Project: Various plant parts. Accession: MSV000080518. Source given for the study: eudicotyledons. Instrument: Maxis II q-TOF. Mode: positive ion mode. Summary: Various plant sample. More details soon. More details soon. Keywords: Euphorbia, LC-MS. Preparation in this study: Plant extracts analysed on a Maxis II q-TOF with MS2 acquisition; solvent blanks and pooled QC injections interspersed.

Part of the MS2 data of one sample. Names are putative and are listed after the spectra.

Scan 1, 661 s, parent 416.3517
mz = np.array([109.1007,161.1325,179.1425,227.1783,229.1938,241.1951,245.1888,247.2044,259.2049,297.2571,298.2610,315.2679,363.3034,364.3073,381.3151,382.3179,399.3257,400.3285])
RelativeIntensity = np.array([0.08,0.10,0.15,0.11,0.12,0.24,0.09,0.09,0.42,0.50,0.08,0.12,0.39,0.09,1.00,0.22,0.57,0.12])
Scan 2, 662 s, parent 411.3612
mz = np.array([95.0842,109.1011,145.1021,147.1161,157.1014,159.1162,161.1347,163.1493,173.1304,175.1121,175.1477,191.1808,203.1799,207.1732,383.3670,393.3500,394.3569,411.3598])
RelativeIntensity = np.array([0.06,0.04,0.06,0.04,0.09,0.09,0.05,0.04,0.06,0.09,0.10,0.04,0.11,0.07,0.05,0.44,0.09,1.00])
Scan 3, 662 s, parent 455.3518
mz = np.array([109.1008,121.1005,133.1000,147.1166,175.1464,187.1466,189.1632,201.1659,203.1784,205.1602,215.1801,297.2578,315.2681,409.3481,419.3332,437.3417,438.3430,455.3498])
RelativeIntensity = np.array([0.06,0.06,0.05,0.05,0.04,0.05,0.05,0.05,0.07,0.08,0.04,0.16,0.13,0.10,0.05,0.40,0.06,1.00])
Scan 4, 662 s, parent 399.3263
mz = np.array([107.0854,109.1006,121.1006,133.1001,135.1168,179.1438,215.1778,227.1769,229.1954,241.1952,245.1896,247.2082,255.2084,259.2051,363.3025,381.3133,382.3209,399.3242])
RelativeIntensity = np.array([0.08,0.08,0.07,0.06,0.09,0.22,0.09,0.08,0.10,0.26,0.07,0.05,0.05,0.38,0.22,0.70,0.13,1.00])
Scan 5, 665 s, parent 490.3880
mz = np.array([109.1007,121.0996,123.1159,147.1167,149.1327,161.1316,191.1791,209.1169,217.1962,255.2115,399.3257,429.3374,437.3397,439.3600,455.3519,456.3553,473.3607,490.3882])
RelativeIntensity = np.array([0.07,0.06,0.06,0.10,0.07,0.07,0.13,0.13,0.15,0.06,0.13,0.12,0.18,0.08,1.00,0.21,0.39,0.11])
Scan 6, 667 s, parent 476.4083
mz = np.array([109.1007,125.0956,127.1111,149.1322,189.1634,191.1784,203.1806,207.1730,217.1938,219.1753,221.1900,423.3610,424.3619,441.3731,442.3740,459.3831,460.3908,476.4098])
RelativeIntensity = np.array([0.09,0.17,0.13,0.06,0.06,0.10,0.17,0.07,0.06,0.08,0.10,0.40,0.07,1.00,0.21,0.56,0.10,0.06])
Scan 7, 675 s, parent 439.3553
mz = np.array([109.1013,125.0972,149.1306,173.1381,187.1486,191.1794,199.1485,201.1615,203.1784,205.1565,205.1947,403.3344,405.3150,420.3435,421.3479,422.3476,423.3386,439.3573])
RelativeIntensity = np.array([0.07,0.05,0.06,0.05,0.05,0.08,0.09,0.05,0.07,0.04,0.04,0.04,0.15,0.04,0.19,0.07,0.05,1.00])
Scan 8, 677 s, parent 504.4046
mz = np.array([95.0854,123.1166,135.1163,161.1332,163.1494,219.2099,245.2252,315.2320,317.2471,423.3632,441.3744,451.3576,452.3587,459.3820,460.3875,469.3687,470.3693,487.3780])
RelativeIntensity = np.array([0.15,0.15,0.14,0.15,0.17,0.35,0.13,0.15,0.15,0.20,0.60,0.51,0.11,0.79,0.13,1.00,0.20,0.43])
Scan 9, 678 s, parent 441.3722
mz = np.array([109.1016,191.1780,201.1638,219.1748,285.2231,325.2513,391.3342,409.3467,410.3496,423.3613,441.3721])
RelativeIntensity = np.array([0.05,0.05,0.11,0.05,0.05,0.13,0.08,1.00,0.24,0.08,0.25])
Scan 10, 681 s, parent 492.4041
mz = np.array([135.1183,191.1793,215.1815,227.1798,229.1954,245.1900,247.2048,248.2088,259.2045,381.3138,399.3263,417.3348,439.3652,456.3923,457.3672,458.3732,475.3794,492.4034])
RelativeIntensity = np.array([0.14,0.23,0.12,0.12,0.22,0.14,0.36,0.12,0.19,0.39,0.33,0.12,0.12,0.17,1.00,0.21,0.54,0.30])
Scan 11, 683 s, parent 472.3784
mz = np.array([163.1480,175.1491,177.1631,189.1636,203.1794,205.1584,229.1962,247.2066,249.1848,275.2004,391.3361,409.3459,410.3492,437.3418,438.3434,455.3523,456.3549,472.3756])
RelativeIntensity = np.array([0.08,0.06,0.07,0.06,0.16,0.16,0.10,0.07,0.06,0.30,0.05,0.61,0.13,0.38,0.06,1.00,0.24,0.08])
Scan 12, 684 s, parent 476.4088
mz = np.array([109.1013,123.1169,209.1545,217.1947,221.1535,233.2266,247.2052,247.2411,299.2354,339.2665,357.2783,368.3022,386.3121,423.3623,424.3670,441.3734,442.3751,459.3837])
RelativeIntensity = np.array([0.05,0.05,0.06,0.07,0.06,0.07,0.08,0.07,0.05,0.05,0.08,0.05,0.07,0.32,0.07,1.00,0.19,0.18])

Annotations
1 (416.3517): Fragment formulas: 399.3257 C27H43O2+, 381.3151 C27H41O+, 363.3034 C27H39+, 297.2571 C22H33+, 259.2049 C18H27O+, 241.1951 C18H25+. Likely formula C27H42O2 ([M+NH4]+, ion C27H46NO2+). (p = 0.99)
2 (411.3612): Composition C29H47O+; not identified further.
3 (455.3518): Composition C30H47O3+; not identified further.
4 (399.3263): Tentative composition C27H43O2+.
5 (490.3880): Composition C30H52NO4+; not identified further.
6 (476.4083): Likely formula C30H50O3 ([M+NH4]+, ion C30H54NO3+). (p = 0.96)
7 (439.3553): Peaks explained: 421.3479 C30H45O+, 405.3150 C29H41O+, 203.1784 C15H23+, 199.1485 C15H19+, 191.1794 C14H23+, 109.1013 C8H13+. Composition C30H47O2+; not identified further. (p = 0.93)
8 (504.4046): Assigned ions: 469.3687 C31H49O3+, 459.3820 C30H51O3+, 451.3576 C31H47O2+, 441.3744 C30H49O2+. Composition C31H54NO4+; not identified further. (p = 0.98)
9 (441.3722): Composition C30H49O2+; not identified further.
10 (492.4041): Likely formula C30H50O4 ([M+NH4]+, ion C30H54NO4+). (p = 0.94)
11 (472.3784): Likely formula C30H46O3 ([M+NH4]+, ion C30H50NO3+).
12 (476.4088): Likely formula C30H50O3 ([M+NH4]+, ion C30H54NO3+).
